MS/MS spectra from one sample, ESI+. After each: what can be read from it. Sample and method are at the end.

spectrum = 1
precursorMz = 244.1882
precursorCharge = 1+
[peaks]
• [81.0693, 771] [C6H9+]
• [83.0849, 644] [C6H11+]
• [93.0690, 352]
• [95.0846, 673] [C7H11+]
• [97.0639, 266]
• [97.1003, 486] [C7H13+]
• [107.0845, 641] [C8H11+]
• [111.0794, 257]
• [121.1000, 537] [C9H13+]
• [124.1109, 228]
• [163.1466, 1549] [C12H19+ (CH7NO3 lost)]
• [173.1308, 461] [C13H17+ (H9NO3 lost)]
• [180.1729, 3167] [C12H22N+ (CH2O2 + H2O lost)]
• [181.1569, 579] [C12H21O+ (CH5NO2 lost)]
• [198.1833, 499] [C12H24NO+ (CH2O2 lost)]
• [208.1676, 541] [C13H22NO+ (2 H2O lost)]
• [226.1781, 10000] [C13H24NO2+ (H2O lost)]
• [227.1620, 211]
//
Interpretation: Ion C13H26NO3+, likely [M+H]+ of C13H25NO3; structure open. Class: Fatty Acyls. Retention 205 s.
Chance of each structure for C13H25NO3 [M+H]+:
13-amino-13-oxotridecanoic acid, NC(=O)CCCCCCCCCCCC(=O)O (in silico): 0.21
other: 0.79

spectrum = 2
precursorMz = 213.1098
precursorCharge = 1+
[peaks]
• [81.0691, 545] [C6H9+]
• [83.0848, 1146] [C6H11+]
• [85.0641, 952] [C5H9O+]
• [86.0957, 428]
• [88.0749, 756]
• [93.0691, 790] [C7H9+]
• [95.0846, 853] [C7H11+]
• [99.0797, 310]
• [107.0846, 1404] [C8H11+]
• [109.1002, 2983] [C8H13+]
• [111.0431, 314]
• [111.0794, 1802] [C7H11O+]
• [119.0844, 1688] [C9H11+ (C2H6O4 lost)]
• [121.1000, 6396] [C9H13+ (C2H4O4 lost)]
• [135.1156, 1572] [C10H15+ (CH2O4 lost)]
• [137.0948, 10000] [C9H13O+ (C2H4O3 lost)]
• [139.0742, 387]
• [149.1312, 4580]
• [153.0896, 2457] [C9H13O2+ (C2H4O2 lost)]
• [153.1258, 918]
• [155.1055, 515] [C9H15O2+ (C2H2O2 lost)]
• [159.1155, 786]
• [163.0740, 416] [C10H11O2+ (CH6O2 lost)]
• [167.1414, 439]
• [168.0793, 304]
• [177.1258, 4561]
• [181.0842, 2913] [C10H13O3+ (CH4O lost)]
• [195.1361, 5664]
//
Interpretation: The ion is C11H17O4+. Retention 188 s.

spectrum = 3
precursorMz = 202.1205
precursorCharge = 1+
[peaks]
• [91.0534, 1105] [C7H7+]
• [96.0434, 75] [C5H6NO+]
• [96.0800, 132] [C6H10N+]
• [98.0593, 218] [C5H8NO+]
• [102.0904, 332] [C5H12NO+]
• [105.0690, 1234] [C8H9+ (C5H7NO lost)]
• [110.0593, 474] [C6H8NO+ (C7H8 lost)]
• [111.0668, 585]
• [117.0689, 290] [C9H9+ (C4H7NO lost)]
• [119.0842, 76] [C9H11+ (C4H5NO lost)]
• [124.0745, 613] [C7H10NO+ (C6H6 lost)]
• [128.0620, 81]
• [129.0688, 88] [C10H9+ (C3H7NO lost)]
• [131.0484, 104] [C9H7O+ (C4H9N lost)]
• [143.0845, 482] [C11H11+ (C2H5NO lost)]
• [145.1002, 120] [C11H13+ (C2H3NO lost)]
• [157.0991, 333] [C12H13+ (CH3NO lost)]
• [160.0619, 74]
• [160.0740, 531] [C10H10NO+ (C3H6 lost)]
• [167.0846, 104] [C13H11+ (H2O + NH3 lost)]
• [167.1052, 90]
• [174.0893, 137] [C11H12NO+ (C2H4 lost)]
• [174.1262, 646] [C12H16N+ (CO lost)]
• [175.1222, 80]
• [184.1102, 122] [C13H14N+ (H2O lost)]
• [185.0772, 591]
• [185.0941, 208] [C13H13O+ (NH3 lost)]
• [202.1208, 10000] [C13H16NO+ (precursor)]
//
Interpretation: The ion is C13H16NO+. Retention 197 s.

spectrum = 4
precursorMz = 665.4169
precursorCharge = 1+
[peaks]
• [86.0958, 3013] [C5H12N+]
• [169.1320, 10000] [C9H17N2O+]
• [197.1266, 5112] [C10H17N2O2+]
• [231.1684, 605] [C11H23N2O3+]
• [310.2093, 330]
• [328.2199, 5288] [C16H30N3O4+]
• [338.2041, 313]
• [435.2568, 457] [C22H35N4O5+]
• [506.3289, 317]
• [534.3245, 246]
//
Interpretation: Ion C33H57N6O8+, likely [M+H]+ of C33H56N6O8; structure open. Class: Polypeptides. Retention 200 s.

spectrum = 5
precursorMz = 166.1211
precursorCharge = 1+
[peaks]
• [81.0691, 242] [C6H9+ (C4H7NO lost)]
• [82.0647, 145] [C5H8N+ (C5H8O lost)]
• [83.0849, 153] [C6H11+ (C4H5NO lost)]
• [85.0639, 115] [C5H9O+ (C5H7N lost)]
• [87.0433, 117]
• [96.0434, 1240] [C5H6NO+ (C5H10 lost)]
• [96.0798, 302] [C6H10N+ (C4H6O lost)]
• [97.0640, 780] [C6H9O+ (C4H7N lost)]
• [98.0590, 159] [C5H8NO+ (C5H8 lost)]
• [105.0326, 129]
• [107.0481, 319] [C7H7O+ (C3H9N lost)]
• [107.0844, 161] [C8H11+ (C2H5NO lost)]
• [108.0799, 410] [C7H10N+ (C3H6O lost)]
• [110.0590, 1575] [C6H8NO+ (C4H8 lost)]
• [110.0954, 417] [C7H12N+ (C3H4O lost)]
• [120.0797, 1888] [C8H10N+ (C2H6O lost)]
• [123.0667, 138]
• [124.0745, 984] [C7H10NO+ (C3H6 lost)]
• [124.0857, 374]
• [124.1111, 753] [C8H14N+ (C2H2O lost)]
• [138.0537, 1080]
• [138.0901, 318] [C8H12NO+ (C2H4 lost)]
• [138.1266, 808] [C9H16N+ (CO lost)]
• [142.9654, 637]
• [148.0739, 245]
• [148.1110, 432] [C10H14N+ (H2O lost)]
• [151.0975, 121]
• [166.1211, 10000] [C10H16NO+ (precursor)]
//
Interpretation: The ion is C10H16NO+. Retention 196 s.

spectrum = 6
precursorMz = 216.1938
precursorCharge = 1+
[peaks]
• [79.0537, 539] [C6H7+]
• [81.0693, 3701] [C6H9+]
• [83.0848, 4707] [C6H11+]
• [85.0639, 716] [C5H9O+]
• [86.0592, 1687] [C4H8NO+]
• [91.0534, 671] [C7H7+]
• [93.0691, 1746] [C7H9+]
• [95.0846, 2710] [C7H11+]
• [97.0640, 2947] [C6H9O+]
• [97.1002, 3201] [C7H13+]
• [100.0751, 625] [C5H10NO+]
• [107.0846, 3630] [C8H11+]
• [109.1005, 754] [C8H13+]
• [111.0794, 1886] [C7H11O+]
• [121.0998, 2883] [C9H13+ (C3H13NO2 lost)]
• [125.0949, 1859]
• [127.1107, 517] [C8H15O+ (C4H11NO lost)]
• [131.0843, 1709]
• [135.1158, 746] [C10H15+ (C2H11NO2 lost)]
• [159.1154, 531]
• [163.1466, 10000] [C12H19+ (2 H2O + NH3 lost)]
• [174.0896, 534]
• [181.1570, 6562] [C12H21O+ (H2O + NH3 lost)]
• [187.1104, 642]
• [188.1048, 630]
• [198.0891, 703]
• [198.1829, 3032] [C12H24NO+ (H2O lost)]
• [216.1939, 1155] [C12H26NO2+ (precursor)]
//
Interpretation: The ion is C12H26NO2+. Retention 191 s.

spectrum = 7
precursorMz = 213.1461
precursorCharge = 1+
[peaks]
• [81.0691, 605] [C6H9+]
• [83.0849, 1227] [C6H11+]
• [85.0640, 964] [C5H9O+]
• [86.0955, 770]
• [88.0749, 1578]
• [93.0690, 1150] [C7H9+]
• [95.0847, 1075] [C7H11+]
• [96.0431, 625]
• [100.0746, 291]
• [107.0846, 1501] [C8H11+]
• [109.1001, 3127] [C8H13+]
• [111.0794, 2026] [C7H11O+]
• [119.0844, 1925] [C9H11+ (C3H10O3 lost)]
• [121.1001, 7324] [C9H13+ (C3H8O3 lost)]
• [125.1310, 291]
• [135.1153, 1951] [C10H15+ (C2H6O3 lost)]
• [137.0948, 10000] [C9H13O+ (C3H8O2 lost)]
• [139.0739, 481] [C8H11O2+ (C4H10O lost)]
• [149.1312, 5430] [C11H17+ (CH2O2 + H2O lost)]
• [153.0888, 645] [C9H13O2+ (C3H8O lost)]
• [153.1252, 679] [C10H17O+ (C2H4O2 lost)]
• [155.1047, 604] [C9H15O2+ (C3H6O lost)]
• [159.1153, 1343] [C12H15+ (3 H2O lost)]
• [167.1409, 571] [C11H19O+ (CH2O2 lost)]
• [177.1257, 5801] [C12H17O+ (2 H2O lost)]
• [181.0837, 721]
• [195.1361, 6353] [C12H19O2+ (H2O lost)]
• [196.0731, 780]
//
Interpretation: Ion C12H21O3+, likely [M+H]+ of C12H20O3; structure open. Retention 189 s.

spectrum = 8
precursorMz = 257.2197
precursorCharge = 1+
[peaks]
• [81.0693, 386]
• [83.0849, 280]
• [91.0534, 202]
• [95.0848, 774] [C7H11+]
• [97.1003, 277]
• [100.0747, 509] [C5H10NO+]
• [107.0846, 284]
• [109.1002, 260]
• [121.1002, 491] [C9H13+]
• [124.1109, 268]
• [125.0700, 331]
• [135.1153, 333]
• [138.1267, 367]
• [152.1419, 265]
• [177.1622, 646] [C13H21+ (CH8N2O2 lost)]
• [187.0847, 253]
• [194.1885, 1943] [C13H24N+ (CH5NO2 lost)]
• [195.1726, 264]
• [212.1992, 346]
• [222.1825, 404] [C14H24NO+ (H2O + NH3 lost)]
• [240.1937, 10000] [C14H26NO2+ (NH3 lost)]
• [257.2211, 394] [C14H29N2O2+ (precursor)]
//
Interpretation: Ion C14H29N2O2+, likely [M+H]+ of C14H28N2O2; structure open. Retention 195 s.
Chance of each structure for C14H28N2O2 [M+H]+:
tetradecanediamide, NC(=O)CCCCCCCCCCCCC(N)=O: 0.20
other: 0.80

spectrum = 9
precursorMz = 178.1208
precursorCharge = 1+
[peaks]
• [81.0691, 165] [C6H9+ (C5H7NO lost)]
• [88.0209, 476]
• [91.0533, 584] [C7H7+ (C4H9NO lost)]
• [93.0689, 91] [C7H9+ (C4H7NO lost)]
• [94.0641, 161] [C6H8N+ (C5H8O lost)]
• [95.0847, 75] [C7H11+ (C4H5NO lost)]
• [96.0434, 87] [C5H6NO+ (C6H10 lost)]
• [105.0325, 58] [C7H5O+ (C4H11N lost)]
• [105.0689, 232] [C8H9+ (C3H7NO lost)]
• [107.0845, 67] [C8H11+ (C3H5NO lost)]
• [108.0432, 153] [C6H6NO+ (C5H10 lost)]
• [110.0589, 170] [C6H8NO+ (C5H8 lost)]
• [118.0637, 55] [C8H8N+ (C3H8O lost)]
• [119.0481, 1040] [C8H7O+ (C3H9N lost)]
• [122.0591, 455] [C7H8NO+ (C4H8 lost)]
• [132.0794, 79] [C9H10N+ (C2H6O lost)]
• [133.0998, 196] [C10H13+ (CH3NO lost)]
• [136.0747, 612] [C8H10NO+ (C3H6 lost)]
• [136.1106, 778] [C9H14N+ (C2H2O lost)]
• [145.0878, 69]
• [150.0902, 313] [C9H12NO+ (C2H4 lost)]
• [150.1264, 283] [C10H16N+ (CO lost)]
• [160.0741, 58]
• [160.1107, 154] [C11H14N+ (H2O lost)]
• [161.0941, 89] [C11H13O+ (NH3 lost)]
• [178.1209, 10000] [C11H16NO+ (precursor)]
//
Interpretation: Ion C11H16NO+, likely [M+H]+ of C11H15NO; structure open. Retention 195 s.

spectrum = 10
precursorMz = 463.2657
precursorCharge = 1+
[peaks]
• [86.0959, 341]
• [98.0592, 889] [C5H8NO+]
• [115.0859, 204]
• [116.0695, 210]
• [120.0797, 10000] [C8H10N+]
• [126.0538, 266]
• [169.1321, 5405] [C9H17N2O+]
• [174.1259, 360]
• [197.1266, 7646] [C10H17N2O2+]
• [199.1311, 367]
• [212.0037, 200]
• [217.1318, 6274] [C13H17N2O+]
• [245.1260, 3762] [C14H17N2O2+]
• [267.1464, 2485] [C17H19N2O+]
• [271.1774, 399]
• [344.1937, 2125] [C19H26N3O3+]
• [364.1992, 4653] [C22H26N3O2+ (C5H9NO lost)]
• [463.2696, 3477] [C27H35N4O3+ (precursor)]
//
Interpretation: The ion is C27H35N4O3+. Class: Carboxylic acids and derivatives. Retention 202 s.
Chance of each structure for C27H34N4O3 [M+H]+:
CC(C)C(N)C(=O)N1CCCC1C(=O)NC(Cc1ccccc1)C(=O)N1CCc2ccccc21 (in silico): 0.15
other: 0.85

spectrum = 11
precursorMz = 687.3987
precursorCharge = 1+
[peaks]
• [86.0959, 142] [C5H12N+]
• [138.0508, 151] [C5H9NNaO2+]
• [219.1086, 171] [C10H16N2NaO2+]
• [237.1184, 219]
• [246.1190, 333] [C11H17N3NaO2+]
• [332.1923, 122]
• [350.2008, 243]
• [360.1857, 302]
• [378.1968, 367]
• [475.2486, 1986]
• [528.3104, 932] [C26H43N5NaO5+]
• [556.3056, 77]
• [574.3158, 3096]
• [687.3997, 10000] [C33H56N6NaO8+ (precursor)]
//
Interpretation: Ion C33H56N6NaO8+, likely [M+Na]+ of C33H56N6O8; structure open. Class: Polypeptides. Retention 201 s.

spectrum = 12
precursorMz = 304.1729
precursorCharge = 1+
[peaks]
• [81.0693, 508] [C6H9+]
• [89.0589, 627] [C4H9O2+]
• [109.0638, 663] [C7H9O+]
• [113.0586, 6016] [C6H9O2+]
• [127.0742, 626] [C7H11O2+]
• [133.0846, 301]
• [137.0585, 241]
• [153.0897, 898] [C9H13O2+]
• [181.0842, 3562]
• [199.0946, 2947] [C10H15O4+]
• [243.1203, 412] [C12H19O5+ (C2H7NO lost)]
• [259.1422, 333]
• [287.1460, 10000] [C14H23O6+ (NH3 lost)]
//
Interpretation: Ion formula probably C14H26NO6+. Retention 196 s.

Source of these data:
Organism: Homo sapiens
Acquired on: Q Exactive
Run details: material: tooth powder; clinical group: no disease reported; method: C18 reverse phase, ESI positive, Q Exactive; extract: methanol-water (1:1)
Study: phase2 1000 teeth
MassIVE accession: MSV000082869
